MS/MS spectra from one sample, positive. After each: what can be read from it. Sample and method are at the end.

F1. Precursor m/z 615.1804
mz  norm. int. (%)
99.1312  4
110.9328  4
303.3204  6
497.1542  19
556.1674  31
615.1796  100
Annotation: Unknown. Eluted at 8.9 min.

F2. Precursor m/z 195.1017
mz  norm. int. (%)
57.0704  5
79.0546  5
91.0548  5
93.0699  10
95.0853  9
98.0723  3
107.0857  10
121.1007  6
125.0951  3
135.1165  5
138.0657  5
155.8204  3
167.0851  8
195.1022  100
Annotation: The ion is C11H15O3+. Confidence 0.99. Eluted at 9.0 min.
Peaks: m/z 57.0704 C4H9+ | m/z 79.0546 C6H7+ | m/z 91.0548 C7H7+ | m/z 93.0699 C7H9+ | m/z 95.0853 C7H11+ | m/z 107.0857 C8H11+ | m/z 121.1007 C9H13+ | m/z 195.1022 precursor

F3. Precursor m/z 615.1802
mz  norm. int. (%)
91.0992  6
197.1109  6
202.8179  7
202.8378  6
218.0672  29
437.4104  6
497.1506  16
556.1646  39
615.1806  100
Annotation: Unknown. Eluted at 9.0 min.

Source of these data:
Source: Desmonostoc sp. PCC 7906
MS platform: Q Exactive HF
Study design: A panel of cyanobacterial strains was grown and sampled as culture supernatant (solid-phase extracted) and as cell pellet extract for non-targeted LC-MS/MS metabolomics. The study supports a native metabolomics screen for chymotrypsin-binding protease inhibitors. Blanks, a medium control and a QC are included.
Extract: solid-phase extraction of supernatant
Method: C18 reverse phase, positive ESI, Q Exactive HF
Material: culture supernatant (SPE)
Title: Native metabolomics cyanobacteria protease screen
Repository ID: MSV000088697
